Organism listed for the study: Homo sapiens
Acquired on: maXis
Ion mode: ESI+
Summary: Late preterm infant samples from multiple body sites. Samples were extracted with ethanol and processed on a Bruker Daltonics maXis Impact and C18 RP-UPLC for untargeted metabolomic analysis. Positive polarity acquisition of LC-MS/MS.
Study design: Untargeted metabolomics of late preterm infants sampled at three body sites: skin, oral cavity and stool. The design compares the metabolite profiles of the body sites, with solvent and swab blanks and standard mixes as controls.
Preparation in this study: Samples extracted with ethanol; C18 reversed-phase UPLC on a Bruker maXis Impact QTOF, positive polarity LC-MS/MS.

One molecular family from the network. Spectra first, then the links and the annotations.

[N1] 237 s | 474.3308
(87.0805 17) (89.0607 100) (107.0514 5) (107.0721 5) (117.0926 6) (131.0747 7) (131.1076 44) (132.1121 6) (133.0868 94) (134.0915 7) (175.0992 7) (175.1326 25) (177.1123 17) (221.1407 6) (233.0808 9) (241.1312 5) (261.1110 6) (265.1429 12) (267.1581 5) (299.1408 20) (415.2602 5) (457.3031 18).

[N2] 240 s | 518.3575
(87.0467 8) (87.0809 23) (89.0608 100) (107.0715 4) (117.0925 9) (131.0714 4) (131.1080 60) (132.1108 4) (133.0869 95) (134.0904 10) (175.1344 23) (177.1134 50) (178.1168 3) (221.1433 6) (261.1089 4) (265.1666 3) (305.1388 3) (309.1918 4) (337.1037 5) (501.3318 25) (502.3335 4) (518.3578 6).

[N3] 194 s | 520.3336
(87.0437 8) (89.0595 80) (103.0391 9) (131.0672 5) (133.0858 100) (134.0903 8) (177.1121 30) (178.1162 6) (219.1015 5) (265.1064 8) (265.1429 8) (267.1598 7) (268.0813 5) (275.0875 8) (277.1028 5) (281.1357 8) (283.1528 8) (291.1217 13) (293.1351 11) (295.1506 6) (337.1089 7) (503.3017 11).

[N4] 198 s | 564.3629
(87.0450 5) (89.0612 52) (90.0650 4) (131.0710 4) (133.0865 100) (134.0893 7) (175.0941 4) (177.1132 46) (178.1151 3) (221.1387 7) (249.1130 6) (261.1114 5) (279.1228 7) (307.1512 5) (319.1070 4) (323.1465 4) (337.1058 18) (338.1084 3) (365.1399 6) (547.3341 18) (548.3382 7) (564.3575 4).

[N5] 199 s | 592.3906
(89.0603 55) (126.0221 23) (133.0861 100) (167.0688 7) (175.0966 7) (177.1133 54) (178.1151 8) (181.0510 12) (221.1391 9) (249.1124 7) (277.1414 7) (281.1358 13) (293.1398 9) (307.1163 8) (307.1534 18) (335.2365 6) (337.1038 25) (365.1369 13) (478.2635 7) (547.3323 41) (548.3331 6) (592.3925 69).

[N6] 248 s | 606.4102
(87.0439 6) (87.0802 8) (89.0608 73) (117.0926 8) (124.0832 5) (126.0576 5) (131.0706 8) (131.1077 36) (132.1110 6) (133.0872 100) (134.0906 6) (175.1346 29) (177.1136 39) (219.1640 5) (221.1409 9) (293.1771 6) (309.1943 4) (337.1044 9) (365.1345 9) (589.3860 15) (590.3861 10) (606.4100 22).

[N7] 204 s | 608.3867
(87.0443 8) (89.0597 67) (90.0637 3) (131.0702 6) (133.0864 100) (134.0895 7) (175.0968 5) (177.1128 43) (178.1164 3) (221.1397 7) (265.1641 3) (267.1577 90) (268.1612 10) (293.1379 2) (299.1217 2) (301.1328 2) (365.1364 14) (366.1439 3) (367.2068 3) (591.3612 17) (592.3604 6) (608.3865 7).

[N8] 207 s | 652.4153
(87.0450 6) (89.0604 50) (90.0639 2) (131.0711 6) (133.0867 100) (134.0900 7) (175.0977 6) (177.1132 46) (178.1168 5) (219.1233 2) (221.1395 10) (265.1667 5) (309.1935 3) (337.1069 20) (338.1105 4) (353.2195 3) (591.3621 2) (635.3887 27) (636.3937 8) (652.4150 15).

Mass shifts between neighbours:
N8 vs N4: delta m/z 88.0525, +C4H8O2
N8 vs N2: delta m/z 134.0579, +C5H10O4
N8 vs N6: delta m/z 46.0052, +CH2O2
N8 vs N1: delta m/z 178.0845, +C7H14O5
N7 vs N4: delta m/z 44.0238, +C2H4O
N5 vs N4: delta m/z 28.0277, +C2H4
N4 vs N3: delta m/z 44.0292, +C2H4O

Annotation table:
N8: Fragments: 177.1132 C8H17O4+, 133.0867 C6H13O3+, 89.0604 C4H9O2+. C28H58O15, [M+NH4]+: HO-PEG14-OH or an isomer (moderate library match). OCCOCCOCCOCCOCCOCCOCCOCCOCCOCCOCCOCCOCCOCCO
N4: Formula C24H50O13, ion [M+NH4]+. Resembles dodecaethylene glycol (OCCOCCOCCOCCOCCOCCOCCOCCOCCOCCOCCOCCO) but not peak for peak; possibly an isomer.
N2: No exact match. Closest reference: dodecaethylene glycol, OCCOCCOCCOCCOCCOCCOCCOCCOCCOCCOCCOCCO ([M+NH4]+ 564.3590), shifted by -46.0055 (-CH2O2). Likely C23H48O11, observed as [M+NH4]+. The formula is firmer than the structure.
N6: N8 -CH2O2, so C27H56O13 as [M+NH4]+; structure inferred from the neighbour only.
N1: C21H48NO10+; most likely C21H44O10 as [M+NH4]+. No structure assigned. Class: Organooxygen compounds.
N7: C26H54O14, [M+NH4]+: HO-PEG13-OH or an isomer (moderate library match). OCCOCCOCCOCCOCCOCCOCCOCCOCCOCCOCCOCCOCCO
N5: Propagated from N4 (+C2H4): C26H54O13 as [M+NH4]+.
N3: Fragments: 177.1121 C8H17O4+, 133.0858 C6H13O3+, 89.0595 C4H9O2+. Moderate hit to undecaethylene glycol, C(COCCOCCOCCOCCOCCOCCOCCOCCOCCO)OCCO; C22H46O12 as [M+NH4]+. The formula is firmer than the structure.
